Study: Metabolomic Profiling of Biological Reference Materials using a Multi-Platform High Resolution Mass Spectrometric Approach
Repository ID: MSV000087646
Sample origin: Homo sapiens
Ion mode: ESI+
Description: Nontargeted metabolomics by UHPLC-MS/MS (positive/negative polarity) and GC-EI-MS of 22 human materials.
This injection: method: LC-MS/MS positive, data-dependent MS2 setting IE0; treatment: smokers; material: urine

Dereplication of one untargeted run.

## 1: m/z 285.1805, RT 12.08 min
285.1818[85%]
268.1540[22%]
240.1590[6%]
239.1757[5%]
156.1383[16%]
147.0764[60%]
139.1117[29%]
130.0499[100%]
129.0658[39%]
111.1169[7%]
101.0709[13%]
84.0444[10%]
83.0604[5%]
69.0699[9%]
Ion formula C14H25N2O4+; adduct and structure open. Likely class: Carboxylic acids and derivatives.
Peak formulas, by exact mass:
- 69.0699: C5H9+
- 83.0604: C4H7N2+
- 84.0444: C4H6NO+
- 101.0709: C4H9N2O+
- 111.1169: C8H15+
- 129.0658: C5H9N2O2+
- 130.0499: C5H8NO3+
- 139.1117: C9H15O+
- 147.0764: C5H11N2O3+
- 156.1383: C9H18NO+
- 239.1757: C13H23N2O2+ (loss of CH2O2)
- 240.1590: C13H22NO3+ (loss of CH3NO)
- 268.1540: C14H22NO4+ (loss of NH3)
- 285.1818: C14H25N2O4+ (precursor)

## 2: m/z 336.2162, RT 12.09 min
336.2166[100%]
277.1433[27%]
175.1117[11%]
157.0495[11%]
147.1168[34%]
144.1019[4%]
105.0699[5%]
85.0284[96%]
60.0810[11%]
Ion formula C19H30NO4+; adduct and structure open. Likely class: Fatty Acyls.
Peak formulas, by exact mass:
- 60.0810: C3H10N+
- 85.0284: C4H5O2+
- 105.0699: C8H9+
- 144.1019: C7H14NO2+
- 147.1168: C11H15+
- 157.0495: C7H9O4+
- 175.1117: C12H15O+
- 277.1433: C16H21O4+ (loss of C3H9N)
- 336.2166: C19H30NO4+ (precursor)

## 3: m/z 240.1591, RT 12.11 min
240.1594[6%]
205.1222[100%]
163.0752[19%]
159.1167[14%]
Ion formula C13H22NO3+; adduct and structure open. Likely class: Phenylpropanoic acids.
Peak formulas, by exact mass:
- 159.1167: C12H15+ (loss of CH7NO3)
- 163.0752: C10H11O2+ (loss of C3H11NO)
- 205.1222: C13H17O2+ (loss of H2O + NH3)
- 240.1594: C13H22NO3+ (precursor)

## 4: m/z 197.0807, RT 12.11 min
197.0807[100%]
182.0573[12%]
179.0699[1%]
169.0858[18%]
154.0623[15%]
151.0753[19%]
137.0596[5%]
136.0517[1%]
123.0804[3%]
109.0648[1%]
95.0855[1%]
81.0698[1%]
C10H13O4+; most likely C10H12O4 as [M+H]+. No structure assigned.
Candidates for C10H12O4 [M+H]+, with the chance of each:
- 0.07 2,6-dimethoxy-3,5-dimethylcyclohexa-2,5-diene-1,4-dione, COC1=C(C)C(=O)C(C)=C(OC)C1=O
- 0.05 Aurantiogliocladin, COC1=C(OC)C(=O)C(C)=C(C)C1=O
- 0.04 4,5-dimethoxy-3,6-dimethylcyclohexa-3,5-diene-1,2-dione, COC1=C(C)C(=O)C(=O)C(C)=C1OC
- 0.84 other
Peak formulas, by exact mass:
- 81.0698: C6H9+
- 95.0855: C7H11+
- 109.0648: C7H9O+ (loss of C3H4O3)
- 123.0804: C8H11O+ (loss of C2H2O3)
- 137.0596: C8H9O2+ (loss of C2H4O2)
- 151.0753: C9H11O2+ (loss of CH2O2)
- 154.0623: C8H10O3+•
- 169.0858: C9H13O3+ (loss of CO)
- 179.0699: C10H11O3+ (loss of H2O)
- 182.0573: C9H10O4+•
- 197.0807: C10H13O4+ (precursor)

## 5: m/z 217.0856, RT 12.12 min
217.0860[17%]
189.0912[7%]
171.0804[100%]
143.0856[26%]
Ion formula C13H13O3+; adduct and structure open.
Peak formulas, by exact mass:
- 143.0856: C11H11+ (loss of C2H2O3)
- 171.0804: C12H11O+ (loss of CH2O2)
- 189.0912: C12H13O2+ (loss of CO)
- 217.0860: C13H13O3+ (precursor)

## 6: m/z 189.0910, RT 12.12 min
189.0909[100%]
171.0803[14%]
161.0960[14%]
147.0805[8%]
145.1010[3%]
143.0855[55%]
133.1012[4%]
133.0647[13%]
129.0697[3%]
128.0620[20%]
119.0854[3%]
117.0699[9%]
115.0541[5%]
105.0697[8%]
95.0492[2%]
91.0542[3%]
Ion formula C12H13O2+; adduct and structure open.
Peak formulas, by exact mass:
- 91.0542: C7H7+ (loss of C5H6O2)
- 95.0492: C6H7O+ (loss of C6H6O)
- 105.0697: C8H9+ (loss of C4H4O2)
- 115.0541: C9H7+ (loss of C3H6O2)
- 117.0699: C9H9+ (loss of C3H4O2)
- 119.0854: C9H11+ (loss of C3H2O2)
- 128.0620: C10H8+•
- 129.0697: C10H9+ (loss of C2H4O2)
- 133.0647: C9H9O+ (loss of C3H4O)
- 133.1012: C10H13+ (loss of C2O2)
- 143.0855: C11H11+ (loss of CH2O2)
- 145.1010: C11H13+ (loss of CO2)
- 147.0805: C10H11O+ (loss of C2H2O)
- 161.0960: C11H13O+ (loss of CO)
- 171.0803: C12H11O+ (loss of H2O)
- 189.0909: C12H13O2+ (precursor)

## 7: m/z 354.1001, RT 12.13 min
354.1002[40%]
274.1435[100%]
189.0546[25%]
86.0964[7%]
Ion formula C16H20NO6S+; adduct and structure open.
Peak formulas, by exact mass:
- 86.0964: C5H12N+
- 189.0546: C11H9O3+
- 274.1435: C16H20NO3+ (loss of SO3)
- 354.1002: C16H20NO6S+ (precursor)

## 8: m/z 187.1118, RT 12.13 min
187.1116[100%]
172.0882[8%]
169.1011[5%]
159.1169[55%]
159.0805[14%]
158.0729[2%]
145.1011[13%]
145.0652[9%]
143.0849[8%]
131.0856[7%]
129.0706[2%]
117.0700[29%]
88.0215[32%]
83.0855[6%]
Ion formula C13H15O+; adduct and structure open.
Peak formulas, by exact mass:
- 83.0855: C6H11+
- 117.0700: C9H9+ (loss of C4H6O)
- 129.0706: C10H9+ (loss of C3H6O)
- 131.0856: C10H11+ (loss of C3H4O)
- 143.0849: C11H11+ (loss of C2H4O)
- 145.0652: C10H9O+ (loss of C3H6)
- 145.1011: C11H13+ (loss of C2H2O)
- 159.0805: C11H11O+ (loss of C2H4)
- 159.1169: C12H15+ (loss of CO)
- 169.1011: C13H13+ (loss of H2O)
- 172.0882: C12H12O+•
- 187.1116: C13H15O+ (precursor)

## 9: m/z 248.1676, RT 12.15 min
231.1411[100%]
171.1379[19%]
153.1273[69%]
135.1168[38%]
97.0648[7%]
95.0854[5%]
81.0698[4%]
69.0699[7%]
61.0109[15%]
Ion formula C12H26NO2S+; adduct and structure open.
Peak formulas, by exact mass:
- 61.0109: C2H5S+
- 69.0699: C5H9+
- 81.0698: C6H9+
- 95.0854: C7H11+
- 97.0648: C6H9O+
- 135.1168: C10H15+
- 153.1273: C10H17O+ (loss of C2H9NOS)
- 171.1379: C10H19O2+ (loss of C2H7NS)
- 231.1411: C12H23O2S+ (loss of NH3)

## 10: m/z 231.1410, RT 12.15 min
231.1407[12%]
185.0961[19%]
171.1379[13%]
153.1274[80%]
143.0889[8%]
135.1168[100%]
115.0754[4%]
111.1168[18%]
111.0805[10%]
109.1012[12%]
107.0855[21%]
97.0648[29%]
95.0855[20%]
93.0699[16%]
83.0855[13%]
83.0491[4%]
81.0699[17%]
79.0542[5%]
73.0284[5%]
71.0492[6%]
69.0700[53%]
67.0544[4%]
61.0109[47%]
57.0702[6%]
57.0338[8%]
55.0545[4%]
Ion formula C12H23O2S+; adduct and structure open.
Peak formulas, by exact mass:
- 55.0545: C4H7+
- 57.0338: C3H5O+
- 57.0702: C4H9+
- 61.0109: C2H5S+
- 67.0544: C5H7+
- 69.0700: C5H9+
- 71.0492: C4H7O+
- 73.0284: C3H5O2+
- 79.0542: C6H7+
- 81.0699: C6H9+
- 83.0491: C5H7O+
- 83.0855: C6H11+
- 93.0699: C7H9+
- 95.0855: C7H11+
- 97.0648: C6H9O+
- 107.0855: C8H11+
- 109.1012: C8H13+
- 111.0805: C7H11O+
- 111.1168: C8H15+
- 115.0754: C6H11O2+
- 135.1168: C10H15+ (loss of C2H8O2S)
- 143.0889: C8H15S+ (loss of C4H8O2)
- 153.1274: C10H17O+ (loss of C2H6OS)
- 171.1379: C10H19O2+ (loss of C2H4S)
- 231.1407: C12H23O2S+ (precursor)

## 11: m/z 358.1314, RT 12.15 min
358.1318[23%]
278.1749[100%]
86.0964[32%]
C16H24NO6S+; most likely C16H23NO6S as [M+H]+. No structure assigned.
Candidates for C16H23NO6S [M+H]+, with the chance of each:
- 0.50 Desmethyltetrahydropiperine sulfate, O=C(CCCCc1ccc(O)c(OS(=O)(=O)O)c1)N1CCCCC1
- 0.03 O=C(CCCCc1ccc(OS(=O)(=O)O)c(O)c1)N1CCCCC1 (in silico)
- 0.47 other
Peak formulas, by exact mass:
- 86.0964: C5H12N+
- 278.1749: C16H24NO3+ (loss of SO3)
- 358.1318: C16H24NO6S+ (precursor)

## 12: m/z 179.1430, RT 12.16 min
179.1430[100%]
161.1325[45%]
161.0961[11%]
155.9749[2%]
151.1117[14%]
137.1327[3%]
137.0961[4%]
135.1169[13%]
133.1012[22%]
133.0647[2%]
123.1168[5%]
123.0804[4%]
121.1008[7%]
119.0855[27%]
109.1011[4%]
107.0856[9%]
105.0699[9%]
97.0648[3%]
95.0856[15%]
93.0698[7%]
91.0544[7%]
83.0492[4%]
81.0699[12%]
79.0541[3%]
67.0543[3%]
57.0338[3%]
Ion formula C12H19O+; adduct and structure open.
Peak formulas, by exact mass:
- 57.0338: C3H5O+
- 67.0543: C5H7+
- 79.0541: C6H7+
- 81.0699: C6H9+ (loss of C6H10O)
- 83.0492: C5H7O+ (loss of C7H12)
- 91.0544: C7H7+ (loss of C5H12O)
- 93.0698: C7H9+ (loss of C5H10O)
- 95.0856: C7H11+ (loss of C5H8O)
- 97.0648: C6H9O+ (loss of C6H10)
- 105.0699: C8H9+ (loss of C4H10O)
- 107.0856: C8H11+ (loss of C4H8O)
- 109.1011: C8H13+ (loss of C4H6O)
- 119.0855: C9H11+ (loss of C3H8O)
- 121.1008: C9H13+ (loss of C3H6O)
- 123.0804: C8H11O+ (loss of C4H8)
- 123.1168: C9H15+ (loss of C3H4O)
- 133.1012: C10H13+ (loss of C2H6O)
- 135.1169: C10H15+ (loss of C2H4O)
- 137.0961: C9H13O+ (loss of C3H6)
- 137.1327: C10H17+ (loss of C2H2O)
- 151.1117: C10H15O+ (loss of C2H4)
- 161.1325: C12H17+ (loss of H2O)
- 179.1430: C12H19O+ (precursor)

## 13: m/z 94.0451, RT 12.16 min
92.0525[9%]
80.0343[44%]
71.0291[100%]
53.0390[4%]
Unknown.

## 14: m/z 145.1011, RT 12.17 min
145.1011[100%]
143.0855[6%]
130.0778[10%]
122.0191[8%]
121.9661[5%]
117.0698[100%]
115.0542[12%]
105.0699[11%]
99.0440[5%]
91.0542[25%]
Ion formula C11H13+; adduct and structure open.
Peak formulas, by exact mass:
- 91.0542: C7H7+ (loss of C4H6)
- 105.0699: C8H9+ (loss of C3H4)
- 115.0542: C9H7+ (loss of C2H6)
- 117.0698: C9H9+ (loss of C2H4)
- 145.1011: C11H13+ (precursor)

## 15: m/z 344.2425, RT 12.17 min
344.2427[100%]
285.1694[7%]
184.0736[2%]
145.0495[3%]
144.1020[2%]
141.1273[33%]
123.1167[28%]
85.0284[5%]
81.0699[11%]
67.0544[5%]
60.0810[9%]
Ion formula C18H34NO5+; adduct and structure open.
Peak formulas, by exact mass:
- 60.0810: C3H10N+
- 67.0544: C5H7+
- 81.0699: C6H9+
- 85.0284: C4H5O2+
- 123.1167: C9H15+
- 141.1273: C9H17O+
- 144.1020: C7H14NO2+
- 145.0495: C6H9O4+
- 285.1694: C15H25O5+ (loss of C3H9N)
- 344.2427: C18H34NO5+ (precursor)

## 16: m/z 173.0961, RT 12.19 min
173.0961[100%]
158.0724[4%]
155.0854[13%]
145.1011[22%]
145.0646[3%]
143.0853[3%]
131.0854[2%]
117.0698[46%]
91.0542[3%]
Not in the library, but it fragments like 4-Phenyl-3-buten-2-one (CC(=O)C=Cc1ccccc1) offset by +26.0157 = +C2H2. That gives C12H12O ([M+H]+). Suggests C2H2 more (two carbons and a double bond). The formula is firmer than the structure.
Peak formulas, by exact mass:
- 91.0542: C7H7+ (loss of C5H6O)
- 117.0698: C9H9+ (loss of C3H4O)
- 131.0854: C10H11+ (loss of C2H2O)
- 143.0853: C11H11+ (loss of CH2O)
- 145.0646: C10H9O+ (loss of C2H4)
- 145.1011: C11H13+ (loss of CO)
- 155.0854: C12H11+ (loss of H2O)
- 173.0961: C12H13O+ (precursor)

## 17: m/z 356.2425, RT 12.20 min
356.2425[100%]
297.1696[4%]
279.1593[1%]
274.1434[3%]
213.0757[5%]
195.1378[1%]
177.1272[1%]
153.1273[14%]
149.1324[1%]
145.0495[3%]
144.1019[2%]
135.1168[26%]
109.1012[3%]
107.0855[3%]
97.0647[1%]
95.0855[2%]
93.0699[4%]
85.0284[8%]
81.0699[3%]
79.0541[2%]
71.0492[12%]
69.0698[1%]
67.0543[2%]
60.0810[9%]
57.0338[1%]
C19H34NO5+; most likely C19H33NO5 as [M+H]+. No structure assigned.
Peak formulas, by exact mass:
- 57.0338: C3H5O+
- 60.0810: C3H10N+
- 67.0543: C5H7+
- 69.0698: C5H9+
- 71.0492: C4H7O+
- 79.0541: C6H7+
- 81.0699: C6H9+
- 85.0284: C4H5O2+
- 93.0699: C7H9+
- 95.0855: C7H11+
- 97.0647: C6H9O+
- 107.0855: C8H11+
- 109.1012: C8H13+
- 135.1168: C10H15+
- 144.1019: C7H14NO2+
- 145.0495: C6H9O4+
- 149.1324: C11H17+
- 153.1273: C10H17O+
- 177.1272: C12H17O+
- 195.1378: C12H19O2+
- 213.0757: C10H13O5+
- 279.1593: C16H23O4+ (loss of C3H11NO)
- 297.1696: C16H25O5+ (loss of C3H9N)
- 356.2425: C19H34NO5+ (precursor)

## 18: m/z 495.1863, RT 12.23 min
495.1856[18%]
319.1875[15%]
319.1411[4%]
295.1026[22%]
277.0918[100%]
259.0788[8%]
No confident match or formula.

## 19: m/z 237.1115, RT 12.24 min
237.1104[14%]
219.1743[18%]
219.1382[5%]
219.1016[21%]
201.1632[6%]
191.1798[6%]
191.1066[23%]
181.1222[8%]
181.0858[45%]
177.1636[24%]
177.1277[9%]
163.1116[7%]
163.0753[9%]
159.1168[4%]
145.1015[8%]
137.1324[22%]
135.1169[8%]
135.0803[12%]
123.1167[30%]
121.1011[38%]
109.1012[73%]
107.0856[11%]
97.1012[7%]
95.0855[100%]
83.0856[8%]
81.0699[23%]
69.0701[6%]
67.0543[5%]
Ion formula C13H17O4+; adduct and structure open. Another ion of the same compound would help confirm this.
Peak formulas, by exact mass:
- 67.0543: C5H7+
- 69.0701: C5H9+
- 81.0699: C6H9+
- 83.0856: C6H11+
- 95.0855: C7H11+
- 97.1012: C7H13+
- 107.0856: C8H11+
- 109.1012: C8H13+
- 121.1011: C9H13+
- 123.1167: C9H15+
- 135.0803: C9H11O+
- 135.1169: C10H15+
- 137.1324: C10H17+ (loss of C3O4)
- 145.1015: C11H13+ (loss of C2H4O4)
- 159.1168: C12H15+ (loss of CH2O4)
- 163.0753: C10H11O2+ (loss of C3H6O2)
- 163.1116: C11H15O+ (loss of C2H2O3)
- 181.0858: C10H13O3+ (loss of C3H4O)
- 181.1222: C11H17O2+ (loss of C2O2)
- 191.1066: C12H15O2+ (loss of CH2O2)
- 219.1016: C13H15O3+ (loss of H2O)
- 237.1104: C13H17O4+ (precursor)

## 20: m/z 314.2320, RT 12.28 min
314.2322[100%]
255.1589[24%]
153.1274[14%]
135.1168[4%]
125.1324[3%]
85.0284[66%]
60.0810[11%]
Lipid CAR 10:1 (C17H32NO4, [M]+), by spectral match.
Peak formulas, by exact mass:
- 60.0810: C3H10N+
- 85.0284: C4H5O2+
- 135.1168: C10H15+
- 153.1274: C10H17O+
- 255.1589: C14H23O4+ (loss of C3H9N)
- 314.2322: C17H32NO4+ (precursor)

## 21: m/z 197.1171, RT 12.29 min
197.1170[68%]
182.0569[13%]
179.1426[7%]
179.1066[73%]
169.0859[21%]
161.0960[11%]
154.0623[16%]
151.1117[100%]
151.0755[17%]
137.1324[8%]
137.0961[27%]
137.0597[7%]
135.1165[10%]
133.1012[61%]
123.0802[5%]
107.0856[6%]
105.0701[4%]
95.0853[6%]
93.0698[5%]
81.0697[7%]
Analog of 3,4-Dimethyl-5-pentyl-2-furanpropanoic acid (CCCCCc1oc(CCC(=O)O)c(C)c1C); mass difference -42.0470, -C3H6. So [M+H]+ of C11H16O3. The link is tentative.
Peak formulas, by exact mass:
- 81.0697: C6H9+
- 93.0698: C7H9+
- 95.0853: C7H11+
- 105.0701: C8H9+ (loss of C3H8O3)
- 107.0856: C8H11+ (loss of C3H6O3)
- 123.0802: C8H11O+ (loss of C3H6O2)
- 133.1012: C10H13+ (loss of CH2O2 + H2O)
- 137.0961: C9H13O+ (loss of C2H4O2)
- 151.0755: C9H11O2+ (loss of C2H6O)
- 151.1117: C10H15O+ (loss of CH2O2)
- 161.0960: C11H13O+ (loss of 2 H2O)
- 179.1066: C11H15O2+ (loss of H2O)
- 197.1170: C11H17O3+ (precursor)

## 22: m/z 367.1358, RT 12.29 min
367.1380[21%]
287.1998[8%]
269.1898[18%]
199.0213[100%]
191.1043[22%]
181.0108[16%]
C16H24NaO8+; most likely C16H24O8 as [M+Na]+. No structure assigned. Likely class: Organooxygen compounds.
Peak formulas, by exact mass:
- 181.0108: C6H6NaO5+
- 191.1043: C10H16NaO2+
- 199.0213: C6H8NaO6+
- 367.1380: C16H24NaO8+ (precursor)
